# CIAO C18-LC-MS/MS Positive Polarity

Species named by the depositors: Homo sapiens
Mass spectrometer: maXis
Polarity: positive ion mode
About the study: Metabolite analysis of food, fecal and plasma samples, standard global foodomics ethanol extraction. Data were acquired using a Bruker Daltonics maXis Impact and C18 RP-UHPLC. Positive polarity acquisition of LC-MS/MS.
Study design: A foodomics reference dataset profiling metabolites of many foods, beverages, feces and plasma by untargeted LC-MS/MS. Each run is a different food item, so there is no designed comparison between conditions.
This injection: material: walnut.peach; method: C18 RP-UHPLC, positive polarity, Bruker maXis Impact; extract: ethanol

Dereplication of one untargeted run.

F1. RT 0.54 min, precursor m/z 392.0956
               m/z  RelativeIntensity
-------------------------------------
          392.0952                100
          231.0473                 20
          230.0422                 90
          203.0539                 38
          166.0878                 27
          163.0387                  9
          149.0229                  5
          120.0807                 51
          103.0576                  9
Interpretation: C16H19NNaO9+; most likely C16H19NO9 as [M+Na]+. No structure assigned. Confidence 0.92.
Ranked candidates for C16H19NO9 [M+Na]+: O=C(O)CC1(OC2OC(CO)C(O)C(O)C2O)C(=O)Nc2ccccc21: 0.15; none of these: 0.85
Peak assignments: 120.0807 = C8H10N+; 149.0229 = C8H5O3+; 163.0387 = C9H7O3+; 203.0539 = C6H12NaO6+ (loss of C10H7NO3); 230.0422 = C10H9NNaO4+ (loss of C6H10O5); 392.0952 = C16H19NNaO9+ precursor

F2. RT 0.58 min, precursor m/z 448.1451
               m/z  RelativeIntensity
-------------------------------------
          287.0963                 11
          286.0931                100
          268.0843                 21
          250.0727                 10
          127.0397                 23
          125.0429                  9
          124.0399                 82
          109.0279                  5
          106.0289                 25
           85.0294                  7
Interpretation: C18H26NO12+; most likely C18H25NO12 as [M+H]+. No structure assigned. Confidence 0.99.
Ranked candidates for C18H25NO12 [M+H]+: O=C(OCC1OC(OC2(CO)OC(CO)C(O)C2O)C(O)C(O)C1O)c1cccnc1 (in silico): 0.16; O=C(OCC1OC(OC2OC(CO)C(O)C(O)C2O)C(O)C(O)C1O)c1cccnc1 (in silico): 0.05; none of these: 0.79
Peak assignments: 85.0294 = C4H5O2+; 106.0289 = C6H4NO+; 109.0279 = C6H5O2+; 124.0399 = C6H6NO2+; 127.0397 = C6H7O3+; 250.0727 = C12H12NO5+ (loss of C6H14O7); 286.0931 = C12H16NO7+ (loss of C6H10O5)

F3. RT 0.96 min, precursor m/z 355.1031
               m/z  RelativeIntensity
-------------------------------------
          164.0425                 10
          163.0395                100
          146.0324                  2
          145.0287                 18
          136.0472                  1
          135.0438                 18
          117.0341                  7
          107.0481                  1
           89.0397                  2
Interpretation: Putatively Chlorogenic Acid (C16H18O9, [M+H]+): Oc1cc(C=CC(=O)OC2CC(O)(C(=O)O)CC(O)C2O)ccc1O Ambiguous: Cryptochlorogenic acid (O=C(C=Cc1ccc(O)c(O)c1)OC1C(O)CC(O)(C(=O)O)CC1O) fits too. Class: Organooxygen compounds.
Peak assignments: 89.0397 = C7H5+; 117.0341 = C8H5O+; 135.0438 = C8H7O2+; 145.0287 = C9H5O2+; 163.0395 = C9H7O3+ (loss of C7H12O6)

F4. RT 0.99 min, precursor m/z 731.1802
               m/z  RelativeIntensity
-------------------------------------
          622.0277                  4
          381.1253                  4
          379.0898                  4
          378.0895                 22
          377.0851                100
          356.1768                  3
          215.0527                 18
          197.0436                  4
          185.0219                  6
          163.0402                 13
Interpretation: The ion is C32H36NaO18+. Class: Organooxygen compounds. Confidence 1.00.
Peak assignments: 163.0402 = C9H7O3+; 185.0219 = C9H6NaO3+; 215.0527 = C7H12NaO6+; 377.0851 = C16H18NaO9+

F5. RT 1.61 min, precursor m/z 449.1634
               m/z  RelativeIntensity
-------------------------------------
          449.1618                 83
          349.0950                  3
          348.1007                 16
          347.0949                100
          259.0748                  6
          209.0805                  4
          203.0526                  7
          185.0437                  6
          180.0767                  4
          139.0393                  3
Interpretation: C17H30NaO12+; most likely C17H30O12 as [M+Na]+. No structure assigned. Confidence 0.96.
Ranked candidates for C17H30O12 [M+Na]+: CC(C)CC(=O)OC1OC(COC2OC(CO)C(O)C(O)C2O)C(O)C(O)C1O: 0.07; CCC(C)C(=O)OC1OC(COC2OC(CO)C(O)C(O)C2O)C(O)C(O)C1O: 0.05; none of these: 0.88
Peak assignments: 203.0526 = C6H12NaO6+; 347.0949 = C12H20NaO10+ (loss of C5H10O2); 449.1618 = C17H30NaO12+ precursor

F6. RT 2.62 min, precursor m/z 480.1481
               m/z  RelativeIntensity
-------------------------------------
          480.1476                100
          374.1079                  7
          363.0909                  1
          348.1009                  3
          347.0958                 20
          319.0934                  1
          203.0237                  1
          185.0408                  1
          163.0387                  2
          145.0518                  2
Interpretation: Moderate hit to amygdalin, N#CC(OC1OC(COC2OC(CO)C(O)C(O)C2O)C(O)C(O)C1O)c1ccccc1; C20H27NO11 as [M+Na]+. The formula is firmer than the structure. Belongs to Organooxygen compounds.
Peak assignments: 347.0958 = C12H20NaO10+ (loss of C8H7NO); 363.0909 = C12H20NaO11+ (loss of C8H7N); 480.1476 = C20H27NNaO11+ precursor

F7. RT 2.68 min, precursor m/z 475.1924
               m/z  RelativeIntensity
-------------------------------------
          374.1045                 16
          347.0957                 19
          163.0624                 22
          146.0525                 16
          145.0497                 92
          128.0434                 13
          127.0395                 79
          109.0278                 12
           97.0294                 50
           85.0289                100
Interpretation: amygdalin, N#CC(OC1OC(COC2OC(CO)C(O)C(O)C2O)C(O)C(O)C1O)c1ccccc1 or a close isomer (C20H27NO11, [M+NH4]+). Class: Organooxygen compounds. Confidence 0.93.
Ranked candidates for C20H27NO11 [M+NH4]+: amygdalin, N#CC(OC1OC(COC2OC(CO)C(O)C(O)C2O)C(O)C(O)C1O)c1ccccc1: 0.45; Eucalyptosin A, N#CC(OC1OC(CO)C(O)C(O)C1OC1OC(CO)C(O)C(O)C1O)c1ccccc1: 0.04; N#CC(OC1OC(CO)C(OC2OC(CO)C(O)C(O)C2O)C(O)C1O)c1ccccc1: 0.04; none of these: 0.47
Peak assignments: 85.0289 = C4H5O2+; 97.0294 = C5H5O2+; 109.0278 = C6H5O2+; 127.0395 = C6H7O3+; 145.0497 = C6H9O4+; 163.0624 = C9H9NO2+•

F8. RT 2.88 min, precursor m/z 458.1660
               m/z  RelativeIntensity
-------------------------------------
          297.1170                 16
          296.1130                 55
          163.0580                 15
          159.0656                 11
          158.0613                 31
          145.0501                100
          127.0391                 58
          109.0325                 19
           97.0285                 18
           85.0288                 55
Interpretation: Level 3: C20H27NO11 | [M+H]+ | amygdalin or isomer | N#CC(OC1OC(COC2OC(CO)C(O)C(O)C2O)C(O)C(O)C1O)c1ccccc1. Compound class: Organic oxygen compounds > Organooxygen compounds.
Peak assignments: 85.0288 = C4H5O2+; 97.0285 = C5H5O2+; 127.0391 = C6H7O3+; 145.0501 = C6H9O4+; 158.0613 = C10H8NO+; 296.1130 = C14H18NO6+ (loss of C6H10O5)

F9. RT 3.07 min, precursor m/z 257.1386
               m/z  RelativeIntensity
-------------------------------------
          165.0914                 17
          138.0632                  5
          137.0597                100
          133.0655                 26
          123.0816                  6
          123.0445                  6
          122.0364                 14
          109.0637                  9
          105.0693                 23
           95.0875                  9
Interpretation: C13H21O5+; most likely C13H20O5 as [M+H]+. No structure assigned. Confidence 0.96.
Ranked candidates for C13H20O5 [M+H]+: 2-[4-(3-Hydroxypropyl)-2-methoxyphenoxy]-1,3-propanediol, COc1cc(CCCO)ccc1OC(CO)CO: 0.50; none of these: 0.50
Peak assignments: 105.0693 = C8H9+ (loss of C5H12O5); 122.0364 = C7H6O2+•; 123.0816 = C8H11O+ (loss of C5H10O4); 133.0655 = C9H9O+ (loss of C4H12O4); 165.0914 = C10H13O2+ (loss of C3H8O3)

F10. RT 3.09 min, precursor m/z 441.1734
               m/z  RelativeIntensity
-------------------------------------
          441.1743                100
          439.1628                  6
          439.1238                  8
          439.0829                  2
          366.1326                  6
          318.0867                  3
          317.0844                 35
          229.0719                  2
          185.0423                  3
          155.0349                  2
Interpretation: C19H30NaO10+; most likely C19H30O10 as [M+Na]+. No structure assigned. Confidence 0.90.
Ranked candidates for C19H30O10 [M+Na]+: OC1COC(OCC2OC(OC=C3CCC4CC3C4)C(O)C(O)C2O)C(O)C1O: 0.19; none of these: 0.81
Peak assignments: 155.0349 = C7H7O4+; 185.0423 = C6H10NaO5+; 229.0719 = C10H13O6+; 317.0844 = C11H18NaO9+ (loss of C8H12O); 441.1743 = C19H30NaO10+ precursor

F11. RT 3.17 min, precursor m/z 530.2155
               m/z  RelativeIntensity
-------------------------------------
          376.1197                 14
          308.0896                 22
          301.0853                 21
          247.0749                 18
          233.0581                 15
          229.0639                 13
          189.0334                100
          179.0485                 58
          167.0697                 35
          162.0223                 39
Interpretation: C23H36N3O9S+; most likely C23H35N3O9S as [M+H]+. No structure assigned. Class: Carboxylic acids and derivatives. Confidence 0.92.
Peak assignments: 162.0223 = C5H8NO3S+; 167.0697 = C7H9N3O2+•; 179.0485 = C5H11N2O3S+; 301.0853 = C12H17N2O5S+

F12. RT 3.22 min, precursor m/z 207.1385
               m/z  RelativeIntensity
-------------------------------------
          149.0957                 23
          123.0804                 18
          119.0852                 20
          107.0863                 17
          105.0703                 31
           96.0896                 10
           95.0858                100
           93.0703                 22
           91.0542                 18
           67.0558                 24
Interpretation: The ion is C13H19O2+. Confidence 1.00.
Peak assignments: 91.0542 = C7H7+ (loss of C6H12O2); 93.0703 = C7H9+ (loss of C6H10O2); 95.0858 = C7H11+ (loss of C6H8O2); 105.0703 = C8H9+ (loss of C5H10O2); 107.0863 = C8H11+ (loss of C5H8O2); 119.0852 = C9H11+ (loss of C4H8O2); 123.0804 = C8H11O+ (loss of C5H8O); 149.0957 = C10H13O+ (loss of C3H6O)

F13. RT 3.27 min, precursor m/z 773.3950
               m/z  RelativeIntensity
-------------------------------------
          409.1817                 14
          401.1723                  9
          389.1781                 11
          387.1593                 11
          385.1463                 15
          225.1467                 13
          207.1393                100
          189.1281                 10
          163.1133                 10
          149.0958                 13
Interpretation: The ion is C38H61O16+. Confidence 0.98.
Ranked candidates for C19H30O8 [2M+H]+: CC1=C(C=CC(C)O)C(C)(C)CC(OC2OC(CO)C(O)C(O)C2O)C1=O (in silico): 0.13; Apocynoside I, CC(O)C=CC1C(COC2OC(CO)C(O)C(O)C2O)=CC(=O)CC1(C)C: 0.05; CC1=CC(=O)CC(C)(C)C1=CC(O)C(C)OC1OC(CO)C(O)C(O)C1O: 0.04; CC1=C(C=CC(C)OC2OC(CO)C(O)C(O)C2O)C(C)(C)CC(O)C1=O: 0.04; none of these: 0.74
Peak assignments: 149.0958 = C10H13O+; 189.1281 = C13H17O+; 207.1393 = C13H19O2+; 387.1593 = C25H23O4+; 409.1817 = C28H25O3+

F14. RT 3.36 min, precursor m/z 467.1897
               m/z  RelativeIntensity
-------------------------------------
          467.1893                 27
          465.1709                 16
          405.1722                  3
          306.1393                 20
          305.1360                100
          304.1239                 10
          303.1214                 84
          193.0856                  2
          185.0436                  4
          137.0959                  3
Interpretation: C21H32NaO10+; most likely C21H32O10 as [M+Na]+. No structure assigned. Confidence 0.91.
Peak assignments: 303.1214 = C15H20NaO5+ (loss of C6H12O5); 305.1360 = C15H22NaO5+ (loss of C6H10O5); 467.1893 = C21H32NaO10+ precursor

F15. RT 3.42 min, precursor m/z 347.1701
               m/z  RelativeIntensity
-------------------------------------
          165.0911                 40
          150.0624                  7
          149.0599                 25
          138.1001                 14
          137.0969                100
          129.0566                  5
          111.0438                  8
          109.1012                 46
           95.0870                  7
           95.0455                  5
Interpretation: The ion is C16H27O8+. Confidence 0.99.
Peak assignments: 109.1012 = C8H13+; 111.0438 = C6H7O2+; 137.0969 = C9H13O+; 149.0599 = C9H9O2+ (loss of C7H18O6); 165.0911 = C10H13O2+ (loss of C6H14O6)

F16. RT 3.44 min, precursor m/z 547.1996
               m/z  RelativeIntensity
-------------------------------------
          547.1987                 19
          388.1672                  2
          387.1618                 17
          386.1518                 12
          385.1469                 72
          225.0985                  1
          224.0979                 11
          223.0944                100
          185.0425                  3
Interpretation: C22H36NaO14+; most likely C22H36O14 as [M+Na]+. No structure assigned. Confidence 0.98.
Peak assignments: 223.0944 = C10H16NaO4+; 385.1469 = C16H26NaO9+ (loss of C6H10O5); 387.1618 = C16H28NaO9+ (loss of C6H8O5)

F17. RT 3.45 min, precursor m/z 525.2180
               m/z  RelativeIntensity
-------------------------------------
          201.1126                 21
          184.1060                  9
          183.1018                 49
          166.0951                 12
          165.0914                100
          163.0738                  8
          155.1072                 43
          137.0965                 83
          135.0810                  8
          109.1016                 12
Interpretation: The ion is C22H37O14+. Confidence 1.00.
Peak assignments: 109.1016 = C8H13+; 135.0810 = C9H11O+; 137.0965 = C9H13O+; 155.1072 = C9H15O2+; 165.0914 = C10H13O2+; 183.1018 = C10H15O3+; 201.1126 = C10H17O4+

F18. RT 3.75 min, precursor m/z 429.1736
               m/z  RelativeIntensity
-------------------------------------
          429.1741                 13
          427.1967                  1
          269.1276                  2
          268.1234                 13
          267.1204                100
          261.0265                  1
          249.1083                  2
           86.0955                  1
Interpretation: C18H30NaO10+; most likely C18H30O10 as [M+Na]+. No structure assigned. Class: Fatty Acyls. Confidence 0.98.
Peak assignments: 267.1204 = C12H20NaO5+ (loss of C6H10O5); 429.1741 = C18H30NaO10+ precursor

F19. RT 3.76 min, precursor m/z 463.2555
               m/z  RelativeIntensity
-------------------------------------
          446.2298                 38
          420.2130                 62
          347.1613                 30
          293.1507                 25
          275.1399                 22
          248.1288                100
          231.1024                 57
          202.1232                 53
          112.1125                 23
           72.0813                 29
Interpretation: The ion is C23H35N4O6+. Confidence 0.97.
Peak assignments: 72.0813 = C4H10N+; 112.1125 = C7H14N+; 202.1232 = C13H16NO+; 231.1024 = C14H15O3+; 248.1288 = C14H18NO3+; 275.1399 = C15H19N2O3+ (loss of C8H16N2O3); 293.1507 = C15H21N2O4+ (loss of C8H14N2O2); 347.1613 = C18H23N2O5+ (loss of C5H12N2O); 420.2130 = C21H30N3O6+ (loss of C2H5N); 446.2298 = C23H32N3O6+ (loss of NH3)

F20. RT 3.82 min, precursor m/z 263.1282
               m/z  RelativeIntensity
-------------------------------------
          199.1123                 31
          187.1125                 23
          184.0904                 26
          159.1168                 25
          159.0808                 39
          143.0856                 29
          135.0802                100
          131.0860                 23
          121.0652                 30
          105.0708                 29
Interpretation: C15H19O4+; most likely C15H18O4 as [M+H]+. No structure assigned. Confidence 0.74.
Peak assignments: 105.0708 = C8H9+ (loss of C7H10O4); 121.0652 = C8H9O+ (loss of C7H10O3); 131.0860 = C10H11+ (loss of C5H8O4); 135.0802 = C9H11O+ (loss of C6H8O3); 143.0856 = C11H11+ (loss of C4H8O4); 159.0808 = C11H11O+ (loss of C4H8O3); 159.1168 = C12H15+ (loss of C3H4O4); 187.1125 = C13H15O+ (loss of C2H4O3); 199.1123 = C14H15O+ (loss of CH2O2 + H2O)

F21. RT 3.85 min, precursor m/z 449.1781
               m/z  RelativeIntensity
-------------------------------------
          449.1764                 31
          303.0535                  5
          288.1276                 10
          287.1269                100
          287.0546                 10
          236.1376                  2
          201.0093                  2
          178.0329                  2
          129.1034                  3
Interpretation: C21H30NaO9+; most likely C21H30O9 as [M+Na]+. No structure assigned. Confidence 0.93.
Peak assignments: 287.0546 = C13H12NaO6+ (loss of C8H18O3); 287.1269 = C15H20NaO4+ (loss of C6H10O5); 449.1764 = C21H30NaO9+ precursor

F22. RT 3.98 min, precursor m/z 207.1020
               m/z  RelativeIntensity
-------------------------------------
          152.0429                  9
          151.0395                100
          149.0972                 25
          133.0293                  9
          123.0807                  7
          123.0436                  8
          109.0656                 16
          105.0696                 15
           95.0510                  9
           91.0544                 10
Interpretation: The ion is C12H15O3+. Confidence 1.00.
Peak assignments: 91.0544 = C7H7+ (loss of C5H8O3); 105.0696 = C8H9+ (loss of C4H6O3); 109.0656 = C7H9O+ (loss of C5H6O2); 123.0807 = C8H11O+ (loss of C4H4O2); 133.0293 = C8H5O2+ (loss of C4H10O); 149.0972 = C10H13O+ (loss of C2H2O2); 151.0395 = C8H7O3+ (loss of C4H8)

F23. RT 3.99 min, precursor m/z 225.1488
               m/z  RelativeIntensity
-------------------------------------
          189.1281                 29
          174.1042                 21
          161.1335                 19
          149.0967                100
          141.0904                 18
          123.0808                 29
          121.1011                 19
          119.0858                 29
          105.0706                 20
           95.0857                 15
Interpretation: C13H21O3+; most likely C13H20O3 as [M+H]+. No structure assigned. Confidence 0.96.
Peak assignments: 95.0857 = C7H11+ (loss of C6H10O3); 105.0706 = C8H9+ (loss of C5H12O3); 119.0858 = C9H11+ (loss of C4H10O3); 121.1011 = C9H13+ (loss of C4H8O3); 123.0808 = C8H11O+ (loss of C5H10O2); 141.0904 = C8H13O2+ (loss of C5H8O); 149.0967 = C10H13O+ (loss of C3H8O2); 161.1335 = C12H17+ (loss of CH2O2 + H2O); 174.1042 = C12H14O+•; 189.1281 = C13H17O+ (loss of 2 H2O)

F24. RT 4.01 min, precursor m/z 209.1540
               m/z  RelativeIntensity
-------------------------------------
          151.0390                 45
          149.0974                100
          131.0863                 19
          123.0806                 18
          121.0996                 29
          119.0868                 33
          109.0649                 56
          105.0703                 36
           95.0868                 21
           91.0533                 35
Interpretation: The ion is C13H21O2+. Confidence 1.00.
Peak assignments: 95.0868 = C7H11+ (loss of C6H10O2); 105.0703 = C8H9+ (loss of C5H12O2); 109.0649 = C7H9O+ (loss of C6H12O); 119.0868 = C9H11+ (loss of C4H10O2); 123.0806 = C8H11O+ (loss of C5H10O); 131.0863 = C10H11+ (loss of C3H10O2); 149.0974 = C10H13O+ (loss of C3H8O)

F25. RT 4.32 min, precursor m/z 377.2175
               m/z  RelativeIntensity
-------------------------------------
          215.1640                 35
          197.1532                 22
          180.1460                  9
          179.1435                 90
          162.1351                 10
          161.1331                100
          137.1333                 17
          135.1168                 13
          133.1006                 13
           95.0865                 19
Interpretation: Level 3: related to the [M+H]+ ion of a known compound, CC(O)CCC1C(COC2OC(CO)C(O)C(O)C2O)CC(O)CC1(C)C, with -CH4 (-16.0313 Da). Likely C18H32O8, observed as [M+H]+. Treat the relationship as a lead only.
Peak assignments: 95.0865 = C7H11+; 133.1006 = C10H13+; 135.1168 = C10H15+; 137.1333 = C10H17+; 161.1331 = C12H17+; 179.1435 = C12H19O+ (loss of C6H14O7); 197.1532 = C12H21O2+ (loss of C6H12O6); 215.1640 = C12H23O3+ (loss of C6H10O5)

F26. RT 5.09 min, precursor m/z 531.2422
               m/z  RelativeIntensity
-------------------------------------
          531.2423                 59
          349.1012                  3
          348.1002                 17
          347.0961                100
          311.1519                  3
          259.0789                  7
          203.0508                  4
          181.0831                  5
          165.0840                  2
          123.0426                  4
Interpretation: C23H40NaO12+; most likely C23H40O12 as [M+Na]+. No structure assigned. Confidence 0.93.
Ranked candidates for C23H40O12 [M+Na]+: C=CCCCCCCCCC(=O)OC1OC(COC2OC(CO)C(O)C(O)C2O)C(O)C(O)C1O (in silico): 0.12; none of these: 0.88
Peak assignments: 181.0831 = C8H14NaO3+; 259.0789 = C9H16NaO7+; 347.0961 = C12H20NaO10+ (loss of C11H20O2); 531.2423 = C23H40NaO12+ precursor

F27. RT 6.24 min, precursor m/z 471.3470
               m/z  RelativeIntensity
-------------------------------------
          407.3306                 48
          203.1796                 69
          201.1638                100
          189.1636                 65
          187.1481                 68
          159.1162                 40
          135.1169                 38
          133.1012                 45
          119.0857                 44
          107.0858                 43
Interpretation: The ion is C30H47O4+. Class: Prenol lipids. Confidence 1.00.
Peak assignments: 107.0858 = C8H11+; 119.0857 = C9H11+; 133.1012 = C10H13+; 135.1169 = C10H15+; 187.1481 = C14H19+; 189.1636 = C14H21+; 201.1638 = C15H21+; 203.1796 = C15H23+; 407.3306 = C29H43O+ (loss of CH2O2 + H2O)

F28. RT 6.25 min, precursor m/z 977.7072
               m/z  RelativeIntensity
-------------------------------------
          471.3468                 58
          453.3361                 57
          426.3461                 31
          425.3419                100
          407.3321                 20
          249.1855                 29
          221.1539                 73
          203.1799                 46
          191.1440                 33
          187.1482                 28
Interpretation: The ion is C60H97O10+. Class: Prenol lipids. Confidence 0.97.
Peak assignments: 187.1482 = C14H19+; 191.1440 = C13H19O+; 203.1799 = C15H23+; 221.1539 = C14H21O2+; 249.1855 = C16H25O2+; 407.3321 = C29H43O+; 425.3419 = C29H45O2+; 453.3361 = C30H45O3+; 471.3468 = C30H47O4+

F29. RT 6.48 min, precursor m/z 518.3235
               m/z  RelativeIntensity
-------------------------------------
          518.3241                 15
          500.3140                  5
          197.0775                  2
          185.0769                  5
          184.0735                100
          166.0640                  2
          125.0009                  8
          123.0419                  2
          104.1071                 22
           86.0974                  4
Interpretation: Level 3: LPC 18:3 | C26H48NO7P | [M+H]+.
Peak assignments: 104.1071 = C5H14NO+; 125.0009 = C2H6O4P+; 184.0735 = C5H15NO4P+; 500.3140 = C26H47NO6P+ (loss of H2O); 518.3241 = C26H49NO7P+ precursor

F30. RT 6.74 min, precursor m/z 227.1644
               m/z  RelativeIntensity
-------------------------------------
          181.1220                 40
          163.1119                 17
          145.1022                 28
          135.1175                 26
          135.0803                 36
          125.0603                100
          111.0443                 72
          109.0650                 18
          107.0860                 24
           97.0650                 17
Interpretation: C13H23O3+; most likely C13H22O3 as [M+H]+. No structure assigned. Confidence 0.96.
Peak assignments: 97.0650 = C6H9O+ (loss of C7H14O2); 107.0860 = C8H11+ (loss of C5H12O3); 109.0650 = C7H9O+ (loss of C6H14O2); 111.0443 = C6H7O2+ (loss of C7H16O); 125.0603 = C7H9O2+ (loss of C6H14O); 135.1175 = C10H15+ (loss of C3H8O3); 145.1022 = C11H13+ (loss of C2H10O3); 163.1119 = C11H15O+ (loss of C2H8O2); 181.1220 = C11H17O2+ (loss of C2H6O)

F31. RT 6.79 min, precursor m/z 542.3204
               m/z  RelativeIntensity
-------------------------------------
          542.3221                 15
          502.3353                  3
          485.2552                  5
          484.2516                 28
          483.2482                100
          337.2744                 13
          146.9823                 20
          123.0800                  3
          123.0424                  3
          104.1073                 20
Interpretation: C26H50NNaO7P+; most likely C26H50NO7P as [M+Na]+. No structure assigned. Class: Glycerophospholipids. Confidence 0.98.
Peak assignments: 104.1073 = C5H14NO+; 146.9823 = C2H5NaO4P+; 337.2744 = C21H37O3+; 483.2482 = C23H41NaO7P+ (loss of C3H9N); 542.3221 = C26H50NNaO7P+ precursor

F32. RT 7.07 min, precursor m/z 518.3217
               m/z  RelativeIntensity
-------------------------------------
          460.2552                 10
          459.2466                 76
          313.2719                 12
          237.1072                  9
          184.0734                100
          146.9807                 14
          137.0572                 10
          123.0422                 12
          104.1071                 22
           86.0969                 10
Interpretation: The ion is C24H50NNaO7P+. Class: Glycerophospholipids. Confidence 1.00.
Peak assignments: 86.0969 = C5H12N+; 104.1071 = C5H14NO+

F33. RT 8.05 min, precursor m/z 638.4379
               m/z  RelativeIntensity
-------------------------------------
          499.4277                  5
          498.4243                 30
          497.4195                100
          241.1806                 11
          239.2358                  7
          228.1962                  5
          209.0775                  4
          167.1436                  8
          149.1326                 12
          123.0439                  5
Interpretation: The ion is C32H65NO9P+. Class: Glycerophospholipids. Confidence 1.00.
Peak assignments: 149.1326 = C11H17+; 167.1436 = C11H19O+; 228.1962 = C13H26NO2+; 241.1806 = C14H25O3+; 497.4195 = C30H57O5+ (loss of C2H8NO4P)

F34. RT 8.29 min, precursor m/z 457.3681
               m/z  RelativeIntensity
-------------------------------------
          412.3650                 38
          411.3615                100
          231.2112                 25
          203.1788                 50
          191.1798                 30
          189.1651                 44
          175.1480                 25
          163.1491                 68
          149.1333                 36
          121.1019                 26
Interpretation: C30H49O3+; most likely C30H48O3 as [M+H]+. No structure assigned. Class: Prenol lipids. Confidence 0.94.
Ranked candidates for C30H48O3 [M+H]+: Oleanolic acid, CC1(C)CCC2(C(=O)O)CCC3(C)C(=CCC4C5(C)CCC(O)C(C)(C)C5CCC43C)C2C1: 0.30; Ursolic acid, CC1CCC2(C(=O)O)CCC3(C)C(=CCC4C5(C)CCC(O)C(C)(C)C5CCC43C)C2C1C: 0.15; CC(C)=C1CCC2(C(=O)O)CCC3(C)C(CCC4C5(C)CCC(O)C(C)(C)C5CCC43C)C12: 0.08; 28-oxoallobetulin, CC1(C)CCC23CCC4(C)C(CCC5C6(C)CCC(O)C(C)(C)C6CCC54C)C2C1OC3=O: 0.04; Maprounic acid, CC1(C)CCC2(C(=O)O)CC=C3C(C)(CCC4C3(C)CCC3C(C)(C)C(O)CCC43C)C2C1: 0.03; none of these: 0.40
Peak assignments: 121.1019 = C9H13+; 149.1333 = C11H17+; 163.1491 = C12H19+; 175.1480 = C13H19+; 189.1651 = C14H21+; 191.1798 = C14H23+; 231.2112 = C17H27+; 411.3615 = C29H47O+ (loss of CH2O2)

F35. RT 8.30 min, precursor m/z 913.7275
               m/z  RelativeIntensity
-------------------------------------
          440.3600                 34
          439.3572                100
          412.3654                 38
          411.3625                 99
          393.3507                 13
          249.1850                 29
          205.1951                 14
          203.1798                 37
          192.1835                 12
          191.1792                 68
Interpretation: The ion is C60H97O6+. Confidence 0.96.
Peak assignments: 191.1792 = C14H23+; 203.1798 = C15H23+; 205.1951 = C15H25+; 249.1850 = C16H25O2+; 411.3625 = C29H47O+; 439.3572 = C30H47O2+

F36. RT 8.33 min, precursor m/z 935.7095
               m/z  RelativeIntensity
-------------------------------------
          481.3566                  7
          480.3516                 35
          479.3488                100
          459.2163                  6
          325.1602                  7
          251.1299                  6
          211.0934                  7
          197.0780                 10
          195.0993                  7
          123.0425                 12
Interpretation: The ion is C60H96NaO6+. This ion alone may not settle the call. Confidence 0.94.
Peak assignments: 195.0993 = C9H16NaO3+; 197.0780 = C8H14NaO4+; 325.1602 = C24H21O+; 479.3488 = C30H48NaO3+

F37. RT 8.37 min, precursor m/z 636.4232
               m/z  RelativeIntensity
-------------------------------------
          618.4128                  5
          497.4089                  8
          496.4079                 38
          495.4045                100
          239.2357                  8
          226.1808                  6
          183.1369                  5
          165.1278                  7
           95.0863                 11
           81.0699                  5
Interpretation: The ion is C32H63NO9P+. Class: Glycerophospholipids. Confidence 1.00.
Peak assignments: 81.0699 = C6H9+; 95.0863 = C7H11+; 165.1278 = C11H17O+; 226.1808 = C13H24NO2+; 495.4045 = C30H55O5+ (loss of C2H8NO4P); 618.4128 = C32H61NO8P+ (loss of H2O)

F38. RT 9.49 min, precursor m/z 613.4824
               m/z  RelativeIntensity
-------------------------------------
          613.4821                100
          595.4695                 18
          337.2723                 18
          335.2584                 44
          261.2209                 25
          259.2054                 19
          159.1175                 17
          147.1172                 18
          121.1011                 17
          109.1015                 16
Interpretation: The ion is C39H65O5+. Class: Glycerolipids. Confidence 1.00.
Peak assignments: 109.1015 = C8H13+; 121.1011 = C9H13+; 147.1172 = C11H15+; 159.1175 = C12H15+; 259.2054 = C18H27O+; 261.2209 = C18H29O+; 335.2584 = C21H35O3+; 613.4821 = C39H65O5+ precursor
